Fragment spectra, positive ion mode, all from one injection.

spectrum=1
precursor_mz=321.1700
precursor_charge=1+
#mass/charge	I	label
321.1697	813	C18H25O5+ (precursor)
303.1955	522
303.1597	622	C18H23O4+ (H2O lost)
285.1853	394
261.1490	446	C16H21O3+ (C2H4O2 lost)
243.1384	559	C16H19O2+ (C2H6O3 lost)
187.1121	399	C13H15O+
159.1171	419	C12H15+
153.0911	999	C9H13O2+
123.0806	626	C8H11O+
121.1012	407	C9H13+
119.0855	459	C9H11+
107.0857	831	C8H11+
95.0856	392	C7H11+
Formula only (level 4): ion C18H25O5+; adduct uncertain. Eluted at 8.7 min.

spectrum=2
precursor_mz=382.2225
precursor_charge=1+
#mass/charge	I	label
365.1965	757	C20H29O6+ (NH3 lost)
365.1586	334
347.1856	999	C20H27O5+ (H2O + NH3 lost)
333.1701	562	C19H25O5+ (CH7NO lost)
333.1327	240
329.1749	385	C20H25O4+ (2 H2O + NH3 lost)
319.1906	489	C19H27O4+ (CH5NO2 lost)
315.1592	437	C19H23O4+ (CH9NO2 lost)
305.1751	290	C18H25O4+ (C2H7NO2 lost)
301.1800	370	C19H25O3+ (CH7NO3 lost)
287.1646	475	C18H23O3+ (C2H9NO3 lost)
269.1539	328	C18H21O2+
107.0857	246	C8H11+
100.0758	342
Ion formula C20H32NO6+; adduct and structure open. Confidence 1.00. Eluted at 8.7 min.

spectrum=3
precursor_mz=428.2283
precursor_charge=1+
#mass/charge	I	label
393.1896	658
379.1765	999	C20H27O7+ (CH7NO lost)
361.1649	944	C20H25O6+ (CH9NO2 lost)
347.1492	472	C19H23O6+ (C2H11NO2 lost)
333.1702	804	C19H25O5+ (C2H9NO3 lost)
329.1385	456	C19H21O5+ (C2H13NO3 lost)
319.1546	625	C18H23O5+
315.1595	525	C19H23O4+
301.1437	723	C18H21O4+
273.1492	456
241.1236	459
165.0911	458	C10H13O2+
123.0805	507	C8H11O+
109.0650	457	C7H9O+
C21H34NO8+; most likely C21H30O8 as [M+NH4]+. No structure assigned. Confidence 0.96. Eluted at 8.7 min.

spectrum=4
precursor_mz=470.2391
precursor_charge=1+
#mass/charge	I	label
421.1861	130	C22H29O8+ (CH7NO lost)
418.9952	116
403.1699	114
343.1555	112	C20H23O5+
245.1174	229	C15H17O3+
227.1073	252	C15H15O2+
199.1122	177	C14H15O+
181.1020	128	C14H13+
145.0861	999	C7H13O3+
133.0860	129	C6H13O3+
107.0856	114	C8H11+
99.0442	589	C5H7O2+
89.0599	136	C4H9O2+
87.0442	174	C4H7O2+
C23H36NO9+; most likely C23H32O9 as [M+NH4]+. No structure assigned. Confidence 0.90. Eluted at 8.7 min.

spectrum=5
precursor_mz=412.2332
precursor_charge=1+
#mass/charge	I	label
395.2124	271
377.1960	480	C21H29O6+ (H2O + NH3 lost)
363.1811	510	C20H27O6+ (CH7NO lost)
363.1431	386
359.1851	238	C21H27O5+ (2 H2O + NH3 lost)
345.1702	484	C20H25O5+ (CH9NO2 lost)
335.1861	222	C19H27O5+ (C2H7NO2 lost)
317.1754	399	C19H25O4+ (C2H9NO3 lost)
317.1384	236	C18H21O5+ (C3H13NO2 lost)
299.1643	314	C19H23O3+
285.1487	275	C18H21O3+
145.1225	533	C8H17O2+
123.0805	237	C8H11O+
87.0806	999	C5H11O+
C21H34NO7+; most likely C21H30O7 as [M+NH4]+. No structure assigned. Confidence 0.98. Eluted at 8.7 min.

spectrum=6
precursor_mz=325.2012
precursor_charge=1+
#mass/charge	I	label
267.1594	546	C15H23O4+ (C3H6O lost)
203.1432	188	C14H19O+
187.1119	154
185.1326	214
169.0862	942	C9H13O3+
163.1119	354	C11H15O+
159.1170	184	C12H15+
145.1013	172	C11H13+
139.1119	288	C9H15O+
123.0805	999	C8H11O+
121.1013	752	C9H13+
119.0857	166	C9H11+
109.0649	664	C7H9O+
81.0701	154	C6H9+
Ion formula C18H29O5+; adduct and structure open. Confidence 0.99. Eluted at 8.7 min.

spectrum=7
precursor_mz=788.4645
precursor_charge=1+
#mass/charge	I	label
143.0704	48	C7H11O3+
133.0860	163	C6H13O3+
99.0442	999	C5H7O2+
89.0599	165	C4H9O2+
C36H70NO17+; most likely C36H66O17 as [M+NH4]+. No structure assigned. Confidence 0.95. Eluted at 8.7 min.

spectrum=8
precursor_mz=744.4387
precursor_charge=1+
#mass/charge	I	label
133.0860	165	C6H13O3+
99.0442	999	C5H7O2+
89.0599	160	C4H9O2+
C34H66NO16+; most likely C34H62O16 as [M+NH4]+. No structure assigned. Confidence 0.99. Eluted at 8.7 min.

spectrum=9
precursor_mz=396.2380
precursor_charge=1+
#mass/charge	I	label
379.1746	71
361.2014	77	C21H29O5+ (H2O + NH3 lost)
347.1857	999	C20H27O5+ (CH7NO lost)
329.1750	87	C20H25O4+ (CH9NO2 lost)
287.1646	73	C18H23O3+
259.1695	67	C17H23O2+
247.1330	118	C15H19O3+
245.1538	98	C16H21O2+
229.1225	108
221.1539	220	C14H21O2+
205.1225	87	C13H17O2+
201.1274	82	C14H17O+
159.1170	139	C12H15+
121.1012	111	C9H13+
C21H34NO6+; most likely C21H30O6 as [M+NH4]+. No structure assigned. Confidence 0.99. Eluted at 8.7 min.

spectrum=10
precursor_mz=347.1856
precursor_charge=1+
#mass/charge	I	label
347.1852	999	C20H27O5+ (precursor)
329.1748	410	C20H25O4+ (H2O lost)
287.1645	275	C18H23O3+ (C2H4O2 lost)
269.1537	237	C18H21O2+ (C2H6O3 lost)
245.1541	245	C16H21O2+
221.1536	382	C14H21O2+
205.1225	207	C13H17O2+
161.1326	266	C12H17+
159.1170	294	C12H15+
157.1014	204	C12H13+
145.1013	203	C11H13+
135.0805	224	C9H11O+
133.1012	225	C10H13+
121.1013	505	C9H13+
Ion formula C20H27O5+; adduct and structure open. Confidence 1.00. Eluted at 8.7 min.

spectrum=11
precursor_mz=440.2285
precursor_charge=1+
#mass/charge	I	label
423.2024	469	C22H31O8+ (NH3 lost)
405.1870	649
391.1752	999	C21H27O7+ (CH7NO lost)
377.1958	369	C21H29O6+ (CH5NO2 lost)
373.1647	624	C21H25O6+ (CH9NO2 lost)
363.1808	422	C20H27O6+ (C2H7NO2 lost)
345.1701	705	C20H25O5+ (C2H9NO3 lost)
331.1544	465	C19H23O5+
313.1439	564	C19H21O4+
285.1484	411
127.1118	509	C8H15O+
125.0962	449	C8H13O+
109.1014	409	C8H13+
83.0857	425	C6H11+
C22H34NO8+; most likely C22H30O8 as [M+NH4]+. No structure assigned. Confidence 0.96. Eluted at 8.8 min.

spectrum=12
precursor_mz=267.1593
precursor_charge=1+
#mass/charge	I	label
267.1585	486	C15H23O4+ (precursor)
249.1477	474
235.1331	533	C14H19O3+ (CH4O lost)
207.1380	411	C13H19O2+ (C2H4O2 lost)
203.1432	319	C14H19O+ (CH2O2 + H2O lost)
189.1275	327	C13H17O+ (C2H6O3 lost)
175.1119	341	C12H15O+ (C3H8O3 lost)
169.0862	999	C9H13O3+ (C6H10O lost)
147.1170	312	C11H15+
139.0755	327	C8H11O2+
123.0806	743	C8H11O+
121.1013	428	C9H13+
119.0856	336	C9H11+
109.0650	767	C7H9O+
Ion formula C15H23O4+; adduct and structure open. Confidence 1.00. Eluted at 8.8 min.

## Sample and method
Source given for the study: environmental samples
MS platform: Q Exactive
Study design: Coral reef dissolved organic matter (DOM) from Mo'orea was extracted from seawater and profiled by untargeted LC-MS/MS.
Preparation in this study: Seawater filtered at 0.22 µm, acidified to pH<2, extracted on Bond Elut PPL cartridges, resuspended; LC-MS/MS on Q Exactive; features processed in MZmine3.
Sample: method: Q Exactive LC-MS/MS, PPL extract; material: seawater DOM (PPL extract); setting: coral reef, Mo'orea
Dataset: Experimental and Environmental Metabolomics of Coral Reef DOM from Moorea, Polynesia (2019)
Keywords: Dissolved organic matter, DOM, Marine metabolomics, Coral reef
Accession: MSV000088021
